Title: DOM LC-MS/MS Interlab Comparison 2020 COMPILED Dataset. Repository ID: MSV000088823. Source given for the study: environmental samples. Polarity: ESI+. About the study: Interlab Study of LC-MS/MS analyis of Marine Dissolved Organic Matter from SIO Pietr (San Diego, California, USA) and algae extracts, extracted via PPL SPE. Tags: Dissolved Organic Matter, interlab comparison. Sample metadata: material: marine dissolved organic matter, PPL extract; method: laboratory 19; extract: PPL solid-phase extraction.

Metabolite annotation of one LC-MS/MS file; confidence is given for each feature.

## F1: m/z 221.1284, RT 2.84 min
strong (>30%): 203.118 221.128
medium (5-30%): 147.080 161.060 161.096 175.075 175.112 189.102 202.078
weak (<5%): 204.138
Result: Ion C12H17N2O2+, likely [M+H]+ of C12H16N2O2; structure open.
Fragment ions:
- 221.128 C12H17N2O2+ precursor
- 203.118 C12H15N2O+ (loss of H2O)
- 189.102 C11H13N2O+ (loss of CH4O)
- 175.075 C11H11O2+ (loss of CH6N2)
- 161.096 C11H13O+ (loss of CH4N2O)
- 161.060 C10H9O2+ (loss of C2H8N2)
- 147.080 C10H11O+ (loss of C2H6N2O)

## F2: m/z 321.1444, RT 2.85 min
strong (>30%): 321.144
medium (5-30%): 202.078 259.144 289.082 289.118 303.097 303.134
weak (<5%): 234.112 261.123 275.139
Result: The ion is C16H21N2O5+.
Fragment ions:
- 321.144 C16H21N2O5+ precursor
- 303.134 C16H19N2O4+ (loss of H2O)
- 289.118 C15H17N2O4+ (loss of CH4O)
- 275.139 C15H19N2O3+ (loss of CH2O2)
- 261.123 C14H17N2O3+ (loss of C2H4O2)
- 259.144 C15H19N2O2+ (loss of CH2O3)
- 234.112 C13H16NO3+ (loss of C3H5NO2)

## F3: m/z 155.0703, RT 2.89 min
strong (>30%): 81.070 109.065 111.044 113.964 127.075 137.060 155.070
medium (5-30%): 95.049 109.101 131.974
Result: The ion is C8H11O3+.
Fragment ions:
- 155.070 C8H11O3+ precursor
- 137.060 C8H9O2+ (loss of H2O)
- 127.075 C7H11O2+ (loss of CO)
- 111.044 C6H7O2+ (loss of C2H4O)
- 109.065 C7H9O+ (loss of CH2O2)
- 95.049 C6H7O+ (loss of C2H4O2)
- 81.070 C6H9+ (loss of C2H2O3)

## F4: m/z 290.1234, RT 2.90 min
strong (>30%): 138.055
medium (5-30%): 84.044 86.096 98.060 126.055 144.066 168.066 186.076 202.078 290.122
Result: The ion is C12H20NO7+. Likely class: Organooxygen compounds.
Fragment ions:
- 290.122 C12H20NO7+ precursor
- 186.076 C8H12NO4+ (loss of C4H8O3)
- 168.066 C8H10NO3+ (loss of C4H10O4)
- 144.066 C6H10NO3+ (loss of C6H10O4)
- 138.055 C7H8NO2+ (loss of C5H12O5)
- 126.055 C6H8NO2+ (loss of C6H12O5)
- 98.060 C5H8NO+ (loss of C7H12O6)
- 86.096 C5H12N+
- 84.044 C4H6NO+

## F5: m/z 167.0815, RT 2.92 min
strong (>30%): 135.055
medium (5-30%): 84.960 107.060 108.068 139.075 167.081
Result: Ion C8H11N2O2+, likely [M+H]+ of C8H10N2O2; structure open.
Fragment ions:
- 167.081 C8H11N2O2+ precursor
- 135.055 C7H7N2O+ (loss of CH4O)
- 107.060 C6H7N2+ (loss of C2H4O2)

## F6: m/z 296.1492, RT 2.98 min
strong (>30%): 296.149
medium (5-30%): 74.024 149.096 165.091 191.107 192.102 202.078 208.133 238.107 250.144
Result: Ion C15H22NO5+, likely [M+H]+ of C15H21NO5; structure open.
Fragment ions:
- 296.149 C15H22NO5+ precursor
- 250.144 C14H20NO3+ (loss of CH2O2)
- 238.107 C12H16NO4+ (loss of C3H6O)
- 208.133 C12H18NO2+ (loss of C3H4O3)
- 192.102 C11H14NO2+ (loss of C4H8O3)
- 191.107 C12H15O2+ (loss of C3H7NO3)
- 165.091 C10H13O2+ (loss of C5H9NO3)
- 149.096 C10H13O+ (loss of C5H9NO4)
- 74.024 C2H4NO2+

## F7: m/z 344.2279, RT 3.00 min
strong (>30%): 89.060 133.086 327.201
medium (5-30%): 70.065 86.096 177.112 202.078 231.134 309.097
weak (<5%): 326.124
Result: heptaethylene glycol, OCCOCCOCCOCCOCCOCCOCCO; C14H30O8, [M+NH4]+. No standard was run.
Fragment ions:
- 327.201 C14H31O8+ (loss of NH3)
- 177.112 C8H17O4+ (*CCOCCOCCOCCO)
- 133.086 C6H13O3+ (*CCOCCOCCO)
- 89.060 C4H9O2+ (*CCOCCO)
Ranked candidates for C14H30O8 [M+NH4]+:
- heptaethylene glycol, OCCOCCOCCOCCOCCOCCOCCO, p=0.92
- something else, p=0.08

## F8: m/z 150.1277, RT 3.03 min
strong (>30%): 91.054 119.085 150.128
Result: The ion is C10H16N+.
Fragment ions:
- 150.128 C10H16N+ precursor
- 119.085 C9H11+ (loss of CH5N)
- 91.054 C7H7+ (loss of C3H9N)

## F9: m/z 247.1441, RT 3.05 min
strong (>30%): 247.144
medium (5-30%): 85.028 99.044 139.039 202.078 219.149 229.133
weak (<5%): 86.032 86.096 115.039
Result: Best ion formula, uncertain: C14H19N2O2+.
Fragment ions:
- 247.144 C14H19N2O2+ precursor
- 229.133 C14H17N2O+ (loss of H2O)
- 219.149 C13H19N2O+ (loss of CO)
- 99.044 C5H7O2+ (loss of C9H12N2)
- 86.096 C5H12N+ (loss of C9H7NO2)
- 85.028 C4H5O2+ (loss of C10H14N2)

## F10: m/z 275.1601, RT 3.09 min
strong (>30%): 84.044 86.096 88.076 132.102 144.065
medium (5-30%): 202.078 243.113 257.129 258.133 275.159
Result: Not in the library, but it fragments like gamma-Glutamylleucine (CC(C)CC(N=C(O)CCC(N)C(=O)O)C(=O)O) offset by +14.0157 = +CH2. Likely C12H22N2O5, observed as [M+H]+. The scaffold is a hypothesis.
Fragment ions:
- 275.159 C12H23N2O5+ precursor
- 258.133 C12H20NO5+ (loss of NH3)
- 144.065 C6H10NO3+ (loss of C6H13NO2)
- 132.102 C6H14NO2+ (loss of C6H9NO3)
- 86.096 C5H12N+ (loss of C7H11NO5)
- 84.044 C4H6NO+ (loss of C8H17NO4)

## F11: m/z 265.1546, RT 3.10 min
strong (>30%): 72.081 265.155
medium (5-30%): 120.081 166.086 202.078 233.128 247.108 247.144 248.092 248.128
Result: Ion C14H21N2O3+, likely [M+H]+ of C14H20N2O3; structure open.
Fragment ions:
- 265.155 C14H21N2O3+ precursor
- 248.128 C14H18NO3+ (loss of NH3)
- 247.144 C14H19N2O2+ (loss of H2O)
- 233.128 C13H17N2O2+ (loss of CH4O)
- 166.086 C9H12NO2+ (loss of C5H9NO)
- 120.081 C8H10N+ (loss of C6H11NO3)
- 72.081 C4H10N+ (loss of C10H11NO3)
Ranked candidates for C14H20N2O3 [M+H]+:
- Valylphenylalanine, CC(C)C(N)C(=O)NC(Cc1ccccc1)C(=O)O, p=0.19
- something else, p=0.81

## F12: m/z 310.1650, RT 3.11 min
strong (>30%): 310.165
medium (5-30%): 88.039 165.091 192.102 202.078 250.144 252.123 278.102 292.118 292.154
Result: The ion is C16H24NO5+.
Fragment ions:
- 310.165 C16H24NO5+ precursor
- 292.154 C16H22NO4+ (loss of H2O)
- 252.123 C13H18NO4+ (loss of C3H6O)
- 250.144 C14H20NO3+ (loss of C2H4O2)
- 192.102 C11H14NO2+ (loss of C5H10O3)
- 165.091 C10H13O2+ (loss of C6H11NO3)
- 88.039 C3H6NO2+

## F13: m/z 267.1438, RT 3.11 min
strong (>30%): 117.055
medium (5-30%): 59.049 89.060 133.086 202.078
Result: Ion C11H23O7+, likely [M+H]+ of C11H22O7; structure open. Likely class: Carboxylic acids and derivatives.
Fragment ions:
- 133.086 C6H13O3+ (loss of C5H10O4)
- 117.055 C5H9O3+ (loss of C6H14O4)
- 89.060 C4H9O2+ (loss of C7H14O5)
- 59.049 C3H7O+
Ranked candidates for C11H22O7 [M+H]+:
- COC(=O)COCCOCCOCCOCCO, p=0.26
- something else, p=0.74

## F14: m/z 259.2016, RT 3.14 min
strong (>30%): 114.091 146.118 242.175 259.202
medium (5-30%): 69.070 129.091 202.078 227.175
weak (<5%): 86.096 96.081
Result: Ion C13H27N2O3+, likely [M+H]+ of C13H26N2O3; structure open. Likely class: Fatty Acyls.
Fragment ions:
- 259.202 C13H27N2O3+ precursor
- 242.175 C13H24NO3+ (loss of NH3)
- 227.175 C12H23N2O2+ (loss of CH4O)
- 146.118 C7H16NO2+ (loss of C6H11NO)
- 129.091 C7H13O2+ (loss of C6H14N2O)
- 114.091 C6H12NO+ (loss of C7H15NO2)
- 96.081 C6H10N+ (loss of C7H17NO3)
- 86.096 C5H12N+ (loss of C8H15NO3)
- 69.070 C5H9+ (loss of C8H18N2O3)
Ranked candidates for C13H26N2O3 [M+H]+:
- methyl 6-(6-aminohexanoylamino)hexanoate, COC(=O)CCCCCNC(=O)CCCCCN (in silico), p=0.21
- something else, p=0.79

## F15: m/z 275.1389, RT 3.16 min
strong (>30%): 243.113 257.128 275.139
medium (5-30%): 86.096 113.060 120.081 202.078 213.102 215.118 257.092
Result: Best ion formula, uncertain: C15H19N2O3+.
Fragment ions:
- 275.139 C15H19N2O3+ precursor
- 257.128 C15H17N2O2+ (loss of H2O)
- 243.113 C14H15N2O2+ (loss of CH4O)
- 215.118 C13H15N2O+ (loss of C2H4O2)
- 213.102 C13H13N2O+ (loss of C2H6O2)
- 120.081 C8H10N+ (loss of C7H9NO3)
- 113.060 C6H9O2+ (loss of C9H10N2O)
- 86.096 C5H12N+ (loss of C10H7NO3)

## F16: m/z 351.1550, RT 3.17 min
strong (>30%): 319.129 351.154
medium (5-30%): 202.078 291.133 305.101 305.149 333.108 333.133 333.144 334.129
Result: The ion is C17H23N2O6+.
Fragment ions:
- 351.154 C17H23N2O6+ precursor
- 334.129 C17H20NO6+ (loss of NH3)
- 333.144 C17H21N2O5+ (loss of H2O)
- 319.129 C16H19N2O5+ (loss of CH4O)
- 305.149 C16H21N2O4+ (loss of CH2O2)
- 305.101 C16H17O6+ (loss of CH6N2)
- 291.133 C15H19N2O4+ (loss of C2H4O2)

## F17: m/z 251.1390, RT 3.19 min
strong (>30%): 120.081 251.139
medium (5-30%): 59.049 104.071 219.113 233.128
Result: Ion C13H19N2O3+, likely [M+H]+ of C13H18N2O3; structure open.
Fragment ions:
- 251.139 C13H19N2O3+ precursor
- 233.128 C13H17N2O2+ (loss of H2O)
- 219.113 C12H15N2O2+ (loss of CH4O)
- 120.081 C8H10N+ (loss of C5H9NO3)
- 104.071 C4H10NO2+ (loss of C9H9NO)
- 59.049 C3H7O+ (loss of C10H12N2O2)
Ranked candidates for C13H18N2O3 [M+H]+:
- COC(=O)C(C)NC(=O)C(N)Cc1ccccc1, p=0.13
- something else, p=0.87

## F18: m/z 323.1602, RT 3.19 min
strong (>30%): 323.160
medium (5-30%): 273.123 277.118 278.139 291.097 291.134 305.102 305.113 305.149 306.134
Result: The ion is C16H23N2O5+.
Fragment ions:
- 323.160 C16H23N2O5+ precursor
- 306.134 C16H20NO5+ (loss of NH3)
- 305.149 C16H21N2O4+ (loss of H2O)
- 291.134 C15H19N2O4+ (loss of CH4O)
- 278.139 C15H20NO4+ (loss of CH3NO)
- 277.118 C14H17N2O4+ (loss of C2H6O)
- 273.123 C15H17N2O3+ (loss of CH6O2)

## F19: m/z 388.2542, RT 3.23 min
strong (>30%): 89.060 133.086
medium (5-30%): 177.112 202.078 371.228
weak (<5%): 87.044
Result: Octaethylene glycol, OCCOCCOCCOCCOCCOCCOCCOCCO; C16H34O9, [M+NH4]+. No standard was run.
Fragment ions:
- 371.228 C16H35O9+ (loss of NH3)
- 177.112 C8H17O4+ (*CCOCCOCCOCCO)
- 133.086 C6H13O3+ (*CCOCCOCCO)
- 89.060 C4H9O2+ (*CCOCCO)
- 87.044 C4H7O2+
Ranked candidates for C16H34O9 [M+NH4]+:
- Octaethylene glycol, OCCOCCOCCOCCOCCOCCOCCOCCO, p=0.90
- something else, p=0.10

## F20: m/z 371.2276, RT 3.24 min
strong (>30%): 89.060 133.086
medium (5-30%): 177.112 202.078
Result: Octaethylene glycol, OCCOCCOCCOCCOCCOCCOCCOCCO; C16H34O9, [M+H]+. No standard was run. Likely class: Organooxygen compounds.
Fragment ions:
- 177.112 C8H17O4+ (*CCOCCOCCOCCO)
- 133.086 C6H13O3+ (*CCOCCOCCO)
- 89.060 C4H9O2+ (*CCOCCO)
Ranked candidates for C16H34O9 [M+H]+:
- Octaethylene glycol, OCCOCCOCCOCCOCCOCCOCCOCCO, p=0.91
- something else, p=0.09
